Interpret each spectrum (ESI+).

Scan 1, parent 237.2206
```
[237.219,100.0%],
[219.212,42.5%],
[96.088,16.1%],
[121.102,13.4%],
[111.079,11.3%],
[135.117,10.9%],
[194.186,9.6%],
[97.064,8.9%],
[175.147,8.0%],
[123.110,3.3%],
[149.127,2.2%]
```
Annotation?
Main product ions: 219.212 C16H27+, 175.147 C13H19+, 135.117 C10H15+, 121.102 C9H13+, 97.064 C6H9O+. The ion is C16H29O+. May be an in-source fragment. Confidence 1.00. Elutes at 405 s.

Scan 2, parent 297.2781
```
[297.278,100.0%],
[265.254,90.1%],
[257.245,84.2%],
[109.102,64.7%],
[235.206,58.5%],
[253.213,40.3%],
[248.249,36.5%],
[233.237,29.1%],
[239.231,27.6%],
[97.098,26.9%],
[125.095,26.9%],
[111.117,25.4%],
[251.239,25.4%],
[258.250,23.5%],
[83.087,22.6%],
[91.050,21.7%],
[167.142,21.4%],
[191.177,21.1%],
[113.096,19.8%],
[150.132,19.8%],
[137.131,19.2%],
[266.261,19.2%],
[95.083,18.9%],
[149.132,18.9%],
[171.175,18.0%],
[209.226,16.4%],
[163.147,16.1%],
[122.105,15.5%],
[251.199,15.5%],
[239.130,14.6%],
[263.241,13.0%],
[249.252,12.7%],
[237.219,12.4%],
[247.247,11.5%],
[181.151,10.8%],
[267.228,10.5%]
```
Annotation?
Main product ions: 265.254 C18H33O+, 257.245 C16H33O2+, 235.206 C16H27O+, 109.102 C8H13+. The ion is C19H37O2+. Confidence 0.90. Elutes at 446 s.

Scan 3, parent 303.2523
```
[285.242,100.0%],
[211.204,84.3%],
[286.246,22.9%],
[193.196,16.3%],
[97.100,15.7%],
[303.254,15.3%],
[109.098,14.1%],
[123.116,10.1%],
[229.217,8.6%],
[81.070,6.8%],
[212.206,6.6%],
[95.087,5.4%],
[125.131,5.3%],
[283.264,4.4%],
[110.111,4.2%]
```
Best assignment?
Losses: H2O (water) to 285.242, C3H6O2 (methyl acetate or propionic acid) to 229.217. [M+H]+ of C17H34O4. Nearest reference: MG 14:0; the fit is partial. Class: monoacylglycerol. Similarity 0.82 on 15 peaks. Elutes at 385 s.

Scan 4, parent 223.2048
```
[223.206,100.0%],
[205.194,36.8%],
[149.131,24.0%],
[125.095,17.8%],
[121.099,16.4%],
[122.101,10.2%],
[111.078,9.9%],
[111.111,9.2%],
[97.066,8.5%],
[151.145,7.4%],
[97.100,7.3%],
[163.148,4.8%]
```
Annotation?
Peaks explained: 205.194 C15H25+, 149.131 C11H17+. C15H27O+; most likely C15H26O as [M+H]+. No structure assigned. Confidence 0.95. Elutes at 412 s.
Ranked candidates for C15H26O [M+H]+: Cubebol, CC(C)C1CCC(C)C23CCC(C)(O)C2C13 43% | 4,7,7,10-tetramethyl-12-oxatricyclo[6.3.1.01,5]dodecane, CC1CC2OC3(CCC(C)C3CC2(C)C)C1 4% | not listed 53%

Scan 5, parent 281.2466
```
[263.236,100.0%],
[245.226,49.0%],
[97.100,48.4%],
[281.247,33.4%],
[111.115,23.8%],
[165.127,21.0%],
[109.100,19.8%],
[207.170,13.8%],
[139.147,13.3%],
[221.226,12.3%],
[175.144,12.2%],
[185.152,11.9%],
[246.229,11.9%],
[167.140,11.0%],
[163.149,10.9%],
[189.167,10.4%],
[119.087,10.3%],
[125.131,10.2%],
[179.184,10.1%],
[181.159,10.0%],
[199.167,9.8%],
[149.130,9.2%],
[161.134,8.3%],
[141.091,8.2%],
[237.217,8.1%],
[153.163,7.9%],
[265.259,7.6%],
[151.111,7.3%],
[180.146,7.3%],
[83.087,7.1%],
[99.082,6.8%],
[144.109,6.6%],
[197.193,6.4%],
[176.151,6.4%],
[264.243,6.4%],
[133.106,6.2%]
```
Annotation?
The ion is C18H33O2+. Likely class: Fatty Acyls. Confidence 1.00. Elutes at 440 s.

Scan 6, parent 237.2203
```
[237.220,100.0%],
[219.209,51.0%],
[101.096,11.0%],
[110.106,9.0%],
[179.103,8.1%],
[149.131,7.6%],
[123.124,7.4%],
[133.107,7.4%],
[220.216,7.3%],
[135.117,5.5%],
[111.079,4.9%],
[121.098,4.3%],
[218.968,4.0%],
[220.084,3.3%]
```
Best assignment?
Fragments: 219.209 C16H27+, 101.096 C6H13O+. The ion is C16H29O+. May be an in-source fragment. Confidence 0.98. Elutes at 404 s.

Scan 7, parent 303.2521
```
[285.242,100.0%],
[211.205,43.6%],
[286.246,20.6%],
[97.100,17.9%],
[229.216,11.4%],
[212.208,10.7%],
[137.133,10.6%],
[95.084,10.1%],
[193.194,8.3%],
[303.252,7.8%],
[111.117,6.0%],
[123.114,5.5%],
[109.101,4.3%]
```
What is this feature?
Main product ions: 285.242 C17H33O3+, 229.216 C14H29O2+, 211.205 C14H27O+, 97.100 C7H13+. [M+H]+ of MG 14:0, C17H34O4; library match, given at the level the spectrum supports. Compound class: monoacylglycerol. Elutes at 389 s.

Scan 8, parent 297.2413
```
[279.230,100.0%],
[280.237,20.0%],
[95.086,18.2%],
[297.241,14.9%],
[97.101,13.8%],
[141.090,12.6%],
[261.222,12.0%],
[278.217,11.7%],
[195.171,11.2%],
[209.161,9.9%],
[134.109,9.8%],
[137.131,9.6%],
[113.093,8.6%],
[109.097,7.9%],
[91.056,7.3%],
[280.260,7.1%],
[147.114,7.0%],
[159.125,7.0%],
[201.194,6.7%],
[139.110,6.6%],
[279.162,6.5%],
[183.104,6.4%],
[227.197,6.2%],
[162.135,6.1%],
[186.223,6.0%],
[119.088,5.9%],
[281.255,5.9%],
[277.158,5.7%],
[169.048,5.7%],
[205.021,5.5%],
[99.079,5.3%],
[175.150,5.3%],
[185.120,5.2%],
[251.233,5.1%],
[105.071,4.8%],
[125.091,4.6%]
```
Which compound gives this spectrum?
Assigned ions: 279.230 C18H31O2+, 95.086 C7H11+. The ion is C18H33O3+. Likely class: Fatty Acyls. Confidence 1.00. Elutes at 379 s.

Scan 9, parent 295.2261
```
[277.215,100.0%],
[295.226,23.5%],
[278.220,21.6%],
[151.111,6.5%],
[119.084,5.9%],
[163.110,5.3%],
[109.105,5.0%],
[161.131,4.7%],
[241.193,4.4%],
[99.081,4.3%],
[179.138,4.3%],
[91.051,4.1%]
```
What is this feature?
C18H31O3+; most likely C18H30O3 as [M+H]+. No structure assigned. Confidence 0.91. Elutes at 369 s.

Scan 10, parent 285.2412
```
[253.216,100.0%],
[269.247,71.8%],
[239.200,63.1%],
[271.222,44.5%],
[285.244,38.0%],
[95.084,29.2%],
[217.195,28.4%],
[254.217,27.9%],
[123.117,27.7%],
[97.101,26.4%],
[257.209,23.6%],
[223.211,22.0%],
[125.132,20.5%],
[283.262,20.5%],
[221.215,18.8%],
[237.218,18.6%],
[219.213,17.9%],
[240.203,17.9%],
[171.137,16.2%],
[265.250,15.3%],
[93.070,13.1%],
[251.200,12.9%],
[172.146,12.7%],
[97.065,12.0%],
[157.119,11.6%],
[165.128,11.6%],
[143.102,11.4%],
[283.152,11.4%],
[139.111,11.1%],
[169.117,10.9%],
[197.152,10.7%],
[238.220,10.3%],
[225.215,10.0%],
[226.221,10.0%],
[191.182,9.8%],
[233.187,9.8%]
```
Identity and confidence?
Fragment formulas: 253.216 C16H29O2+, 239.200 C15H27O2+, 217.195 C16H25+. The ion is C17H33O3+. Confidence 0.92. Elutes at 412 s.
Ranked candidates for C17H32O3 [M+H]+: methyl 15-oxohexadecanoate, COC(=O)CCCCCCCCCCCCCC(C)=O 10% | methyl 3-oxohexadecanoate, CCCCCCCCCCCCCC(=O)CC(=O)OC 8% | not listed 82%

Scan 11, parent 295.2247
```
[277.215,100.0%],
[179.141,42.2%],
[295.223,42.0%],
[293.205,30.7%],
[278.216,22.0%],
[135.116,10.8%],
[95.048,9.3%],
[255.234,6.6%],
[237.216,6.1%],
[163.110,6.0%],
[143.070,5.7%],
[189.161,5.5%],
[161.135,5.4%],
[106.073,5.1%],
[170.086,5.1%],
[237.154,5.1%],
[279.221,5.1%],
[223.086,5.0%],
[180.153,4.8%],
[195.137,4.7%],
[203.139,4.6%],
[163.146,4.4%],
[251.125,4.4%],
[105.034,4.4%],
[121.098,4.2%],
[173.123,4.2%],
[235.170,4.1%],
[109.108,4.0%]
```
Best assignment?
Peaks explained: 277.215 C18H29O2+, 163.110 C11H15O+, 135.116 C10H15+, 95.048 C6H7O+. C18H31O3+; most likely C18H30O3 as [M+H]+. No structure assigned. Confidence 0.95. Elutes at 364 s.

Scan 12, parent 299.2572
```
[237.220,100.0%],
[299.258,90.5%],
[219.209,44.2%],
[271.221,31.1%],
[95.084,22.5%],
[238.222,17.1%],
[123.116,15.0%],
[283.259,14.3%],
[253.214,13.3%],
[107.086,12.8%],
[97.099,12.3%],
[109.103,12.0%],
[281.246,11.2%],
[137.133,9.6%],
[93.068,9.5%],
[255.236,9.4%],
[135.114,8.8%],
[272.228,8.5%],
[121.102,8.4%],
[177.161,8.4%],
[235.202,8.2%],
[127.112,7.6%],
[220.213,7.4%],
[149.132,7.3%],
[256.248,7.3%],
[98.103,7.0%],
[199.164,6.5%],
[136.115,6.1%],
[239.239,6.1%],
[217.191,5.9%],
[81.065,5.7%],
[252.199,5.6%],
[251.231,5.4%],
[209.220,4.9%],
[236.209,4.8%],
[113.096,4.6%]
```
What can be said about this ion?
Assigned ions: 237.220 C16H29O+, 219.209 C16H27+, 95.084 C7H11+. The ion is C18H35O3+. Confidence 1.00. Elutes at 437 s.

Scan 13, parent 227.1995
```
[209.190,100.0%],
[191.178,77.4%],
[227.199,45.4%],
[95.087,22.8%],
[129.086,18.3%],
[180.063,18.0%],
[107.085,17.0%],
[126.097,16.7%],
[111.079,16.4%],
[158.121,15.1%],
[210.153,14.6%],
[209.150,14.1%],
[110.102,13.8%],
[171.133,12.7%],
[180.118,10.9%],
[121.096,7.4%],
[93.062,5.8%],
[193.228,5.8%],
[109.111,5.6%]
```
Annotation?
Fragment formulas: 209.190 C14H25O+, 191.178 C14H23+, 95.087 C7H11+. C14H27O2+; most likely C14H26O2 as [M+H]+. No structure assigned. Likely class: Lactones. Confidence 0.96. Elutes at 388 s.
Ranked candidates for C14H26O2 [M+H]+: delta-Tetradecalactone, CCCCCCCCCC1CCCC(=O)O1 38% | gamma-Tetradecalactone, CCCCCCCCCCC1CCC(=O)O1 5% | not listed 57%

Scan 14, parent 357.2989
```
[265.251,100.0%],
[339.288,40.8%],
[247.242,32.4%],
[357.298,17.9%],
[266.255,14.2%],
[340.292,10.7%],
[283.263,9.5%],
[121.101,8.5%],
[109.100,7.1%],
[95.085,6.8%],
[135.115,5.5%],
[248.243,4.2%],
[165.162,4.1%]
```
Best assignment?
Assigned ions: 339.288 C21H39O3+, 265.251 C18H33O+, 247.242 C18H31+. Level 3: C21H40O4 | [M+H]+ | MG 18:1 or isomer. The chain is known only by its carbons and double bonds. Class: monoacylglycerol. Elutes at 441 s.

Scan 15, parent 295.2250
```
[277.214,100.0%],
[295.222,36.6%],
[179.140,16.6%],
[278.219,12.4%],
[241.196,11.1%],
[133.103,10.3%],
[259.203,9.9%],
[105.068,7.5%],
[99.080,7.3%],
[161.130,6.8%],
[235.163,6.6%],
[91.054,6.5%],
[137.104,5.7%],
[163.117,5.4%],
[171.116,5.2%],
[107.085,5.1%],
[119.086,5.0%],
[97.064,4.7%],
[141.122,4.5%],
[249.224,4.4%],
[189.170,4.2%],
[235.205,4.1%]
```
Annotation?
Main product ions: 277.214 C18H29O2+, 259.203 C18H27O+, 241.196 C18H25+. C18H31O3+; most likely C18H30O3 as [M+H]+. No structure assigned. Likely class: Fatty Acyls. Confidence 0.93. Elutes at 368 s.

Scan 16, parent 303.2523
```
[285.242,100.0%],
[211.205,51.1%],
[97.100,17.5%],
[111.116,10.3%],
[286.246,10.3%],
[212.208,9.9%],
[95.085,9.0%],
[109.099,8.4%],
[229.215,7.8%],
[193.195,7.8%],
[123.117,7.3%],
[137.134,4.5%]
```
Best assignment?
Losses: H2O (water) to 285.242. [M+H]+ of MG 14:0, C17H34O4; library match, given at the level the spectrum supports. Belongs to monoacylglycerol. Elutes at 388 s.

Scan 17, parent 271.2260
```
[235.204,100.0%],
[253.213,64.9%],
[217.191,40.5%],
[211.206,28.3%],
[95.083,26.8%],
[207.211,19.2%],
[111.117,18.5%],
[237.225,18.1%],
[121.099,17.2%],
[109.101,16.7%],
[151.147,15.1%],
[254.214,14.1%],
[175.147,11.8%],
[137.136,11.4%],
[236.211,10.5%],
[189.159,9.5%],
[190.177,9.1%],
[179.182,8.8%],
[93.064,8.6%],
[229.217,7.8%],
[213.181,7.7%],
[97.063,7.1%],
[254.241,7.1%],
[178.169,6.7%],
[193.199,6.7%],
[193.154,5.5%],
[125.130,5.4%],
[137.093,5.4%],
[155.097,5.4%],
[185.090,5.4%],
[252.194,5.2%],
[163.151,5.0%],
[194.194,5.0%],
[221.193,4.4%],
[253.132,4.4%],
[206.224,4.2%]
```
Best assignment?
Main product ions: 235.204 C16H27O+, 211.206 C14H27O+. The ion is C16H31O3+. Confidence 0.97. Elutes at 374 s.

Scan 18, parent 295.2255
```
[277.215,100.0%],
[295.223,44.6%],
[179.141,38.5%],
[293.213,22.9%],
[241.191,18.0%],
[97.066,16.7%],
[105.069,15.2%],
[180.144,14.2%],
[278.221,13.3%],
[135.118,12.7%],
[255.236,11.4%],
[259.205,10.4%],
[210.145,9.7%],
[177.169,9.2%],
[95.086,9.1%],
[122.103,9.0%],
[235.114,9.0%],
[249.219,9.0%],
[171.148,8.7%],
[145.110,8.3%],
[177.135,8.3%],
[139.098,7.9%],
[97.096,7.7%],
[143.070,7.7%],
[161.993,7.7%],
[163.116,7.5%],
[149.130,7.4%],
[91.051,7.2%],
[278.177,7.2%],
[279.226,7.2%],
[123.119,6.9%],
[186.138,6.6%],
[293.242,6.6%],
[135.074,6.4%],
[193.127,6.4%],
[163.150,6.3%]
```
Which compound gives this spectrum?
Peaks explained: 277.215 C18H29O2+, 259.205 C18H27O+, 249.219 C17H29O+, 105.069 C8H9+, 97.066 C6H9O+, 95.086 C7H11+. The ion is C18H31O3+. Confidence 1.00. Elutes at 366 s.

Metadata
Sample origin: Homo sapiens
Acquired on: maXis
Preparation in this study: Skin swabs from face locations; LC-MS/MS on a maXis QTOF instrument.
This injection: treatment: Colgate facial cleanser; time: day 1, 4 hours after first use; material: facial skin swab
Project: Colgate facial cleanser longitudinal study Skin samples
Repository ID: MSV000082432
